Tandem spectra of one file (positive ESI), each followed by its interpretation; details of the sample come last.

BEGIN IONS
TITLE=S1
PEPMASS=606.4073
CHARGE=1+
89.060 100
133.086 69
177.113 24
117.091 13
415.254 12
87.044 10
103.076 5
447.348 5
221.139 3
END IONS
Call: Ion C27H60NO13+, likely [M+NH4]+ of C27H56O13; structure open. Observed at 5.6 min.
Fragment ions: 415.254 C18H39O10+; 177.113 C8H17O4+; 133.086 C6H13O3+; 117.091 C6H13O2+; 103.076 C5H11O2+; 89.060 C4H9O2+; 87.044 C4H7O2+

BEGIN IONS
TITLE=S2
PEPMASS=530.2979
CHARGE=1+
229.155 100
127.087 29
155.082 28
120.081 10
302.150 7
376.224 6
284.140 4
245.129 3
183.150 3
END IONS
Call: Ion C27H40N5O6+, likely [M+H]+ of C27H39N5O6; structure open. Observed at 5.4 min.
Fragment ions: 376.224 C20H30N3O4+; 302.150 C16H20N3O3+; 284.140 C16H18N3O2+; 229.155 C11H21N2O3+; 155.082 C7H11N2O2+; 127.087 C6H11N2O+; 120.081 C8H10N+
Candidates for C27H39N5O6 [M+H]+, with the chance of each: CCC(C)C(NC(=O)C1CCCN1C(=O)C(Cc1ccccc1)NC(=O)C1CCCN1C(=O)CN)C(=O)O: 0.49; CC(C)CC(NC(=O)C1CCCN1C(=O)C(Cc1ccccc1)NC(=O)C1CCCN1C(=O)CN)C(=O)O: 0.21; something else: 0.30

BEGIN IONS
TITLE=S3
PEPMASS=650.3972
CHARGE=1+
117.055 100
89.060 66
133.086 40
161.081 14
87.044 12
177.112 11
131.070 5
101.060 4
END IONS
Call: Ion C28H60NO15+, likely [M+NH4]+ of C28H56O15; structure open. Class: Carboxylic acids and derivatives. Observed at 5.6 min.
Fragment ions: 177.112 C8H17O4+; 161.081 C7H13O4+; 133.086 C6H13O3+; 131.070 C6H11O3+; 117.055 C5H9O3+; 101.060 C5H9O2+; 89.060 C4H9O2+; 87.044 C4H7O2+
Candidates for C28H56O15 [M+NH4]+, with the chance of each: COCCOCCOCCOCCOCCOCCOCCOCCOCCOCCOCCOCCOCC(=O)OC: 0.30; COC(=O)CCOCCOCCOCCOCCOCCOCCOCCOCCOCCOCCOCCOCCO: 0.10; something else: 0.60

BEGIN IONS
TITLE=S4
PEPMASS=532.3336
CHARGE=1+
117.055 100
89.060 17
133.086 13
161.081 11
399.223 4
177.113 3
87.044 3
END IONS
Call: Ion C23H50NO12+, likely [M+NH4]+ of C23H46O12; structure open. Class: Carboxylic acids and derivatives. Observed at 5.6 min.
Fragment ions: 161.081 C7H13O4+; 133.086 C6H13O3+; 117.055 C5H9O3+; 89.060 C4H9O2+
Candidates for C23H46O12 [M+NH4]+, with the chance of each: CCOCCOCCOCCOCCOCCOCCOCCOCCOCCOCC(=O)OC: 0.30; CCOC(=O)CCOCCOCCOCCOCCOCCOCCOCCOCCOCCO: 0.08; something else: 0.62

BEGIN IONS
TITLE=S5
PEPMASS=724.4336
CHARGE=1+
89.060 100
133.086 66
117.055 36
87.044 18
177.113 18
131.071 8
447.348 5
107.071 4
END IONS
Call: Ion C31H66NO17+, likely [M+NH4]+ of C31H62O17; structure open. Class: Carboxylic acids and derivatives. Observed at 5.5 min.
Fragment ions: 177.113 C8H17O4+; 133.086 C6H13O3+; 131.071 C6H11O3+; 117.055 C5H9O3+; 107.071 C4H11O3+; 89.060 C4H9O2+; 87.044 C4H7O2+
Candidates for C31H62O17 [M+NH4]+, with the chance of each: COC(=O)COCCOCCOCCOCCOCCOCCOCCOCCOCCOCCOCCOCCOCCOCCO: 0.44; O=C(O)CCOCCOCCOCCOCCOCCOCCOCCOCCOCCOCCOCCOCCOCCOCCO: 0.09; something else: 0.47

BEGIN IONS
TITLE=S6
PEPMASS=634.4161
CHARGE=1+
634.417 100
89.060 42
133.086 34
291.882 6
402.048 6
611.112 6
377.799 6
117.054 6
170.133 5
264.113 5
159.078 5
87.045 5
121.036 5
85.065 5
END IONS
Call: Ion C31H57N5NaO7+, likely [M+Na]+ of C31H57N5O7; structure open. Class: Fatty Acyls. This ion alone may not settle the call. Observed at 5.5 min.
Fragment ions: 634.417 C31H57N5NaO7+ precursor; 264.113 C16H14N3O+; 159.078 C9H12NaO+; 117.054 C5H9O3+; 87.045 C4H7O2+; 85.065 C5H9O+

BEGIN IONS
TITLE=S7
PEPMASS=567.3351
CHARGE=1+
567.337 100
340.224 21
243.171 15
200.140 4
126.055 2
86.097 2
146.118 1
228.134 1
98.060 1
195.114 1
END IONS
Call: Ion C25H52NaO12+, likely [M+Na]+ of C25H52O12; structure open. Class: Organooxygen compounds. This ion alone may not settle the call. Observed at 5.4 min.

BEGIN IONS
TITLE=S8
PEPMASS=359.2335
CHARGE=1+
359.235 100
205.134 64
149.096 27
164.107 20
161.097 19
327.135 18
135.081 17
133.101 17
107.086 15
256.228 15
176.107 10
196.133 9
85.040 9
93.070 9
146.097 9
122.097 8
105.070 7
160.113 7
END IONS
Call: Ion C21H31N2O3+, likely [M+H]+ of C21H30N2O3; structure open. Observed at 5.5 min.
Fragment ions: 359.235 C21H31N2O3+ precursor; 205.134 C12H17N2O+; 196.133 C11H18NO2+; 176.107 C11H14NO+; 164.107 C10H14NO+; 161.097 C11H13O+; 160.113 C11H14N+; 149.096 C10H13O+; 146.097 C10H12N+; 135.081 C9H11O+; 133.101 C10H13+; 122.097 C8H12N+; 107.086 C8H11+; 105.070 C8H9+; 93.070 C7H9+; 85.040 C3H5N2O+

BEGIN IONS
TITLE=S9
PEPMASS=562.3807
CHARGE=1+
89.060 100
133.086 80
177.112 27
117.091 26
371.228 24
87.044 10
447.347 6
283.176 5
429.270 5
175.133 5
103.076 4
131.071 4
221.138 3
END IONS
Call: Ion C25H56NO12+, likely [M+NH4]+ of C25H52O12; structure open. Class: Organooxygen compounds. Observed at 5.4 min.
Fragment ions: 429.270 C19H41O10+; 371.228 C16H35O9+; 283.176 C12H27O7+; 177.112 C8H17O4+; 175.133 C9H19O3+; 133.086 C6H13O3+; 117.091 C6H13O2+; 103.076 C5H11O2+; 89.060 C4H9O2+; 87.044 C4H7O2+
Candidates for C25H52O12 [M+NH4]+, with the chance of each: CC(C)OCCOCCOCCOCCOCCOCCOCCOCCOCCOCCOCCO: 0.06; CCOCCOCCOCCOCCOCCOCCOCCOCCOCCOCCOCCOC: 0.05; CC(COCCOCCOCCOCCOCCO)OCC(C)OCC(C)OCCOCCOCCO (in silico): 0.04; something else: 0.85

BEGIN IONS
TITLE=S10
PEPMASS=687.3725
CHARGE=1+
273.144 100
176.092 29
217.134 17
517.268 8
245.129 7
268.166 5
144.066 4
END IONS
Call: No annotation. Observed at 5.6 min.

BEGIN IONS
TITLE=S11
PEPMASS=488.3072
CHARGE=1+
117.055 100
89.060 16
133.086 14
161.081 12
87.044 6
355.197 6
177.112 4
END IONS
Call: Ion C21H46NO11+, likely [M+NH4]+ of C21H42O11; structure open. Observed at 5.4 min.
Fragment ions: 355.197 C15H31O9+; 161.081 C7H13O4+; 133.086 C6H13O3+; 117.055 C5H9O3+; 89.060 C4H9O2+; 87.044 C4H7O2+
Candidates for C21H42O11 [M+NH4]+, with the chance of each: CCOCCOCCOCCOCCOCCOCCOCCOCCOCC(=O)OC: 0.40; CCOC(=O)CCOCCOCCOCCOCCOCCOCCOCCOCCO: 0.25; something else: 0.35

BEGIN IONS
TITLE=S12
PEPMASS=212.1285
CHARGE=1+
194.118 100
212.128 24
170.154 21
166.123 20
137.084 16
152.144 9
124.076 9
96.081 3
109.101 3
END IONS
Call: Composition C11H18NO3+; not identified further. Observed at 5.5 min.
Fragment ions: 212.128 C11H18NO3+ precursor; 194.118 C11H16NO2+; 166.123 C10H16NO+; 137.084 C8H11NO+•; 124.076 C7H10NO+

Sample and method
Organism: Pseudo-nitzschia delicatissima
MS platform: Q-Exactive
Preparation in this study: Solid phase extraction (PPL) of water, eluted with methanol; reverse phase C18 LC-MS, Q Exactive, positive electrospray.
Material: culture dissolved organic matter
Extract: filtered (DOM)
Title: Pseudonitzschia Metabolomes
Tags: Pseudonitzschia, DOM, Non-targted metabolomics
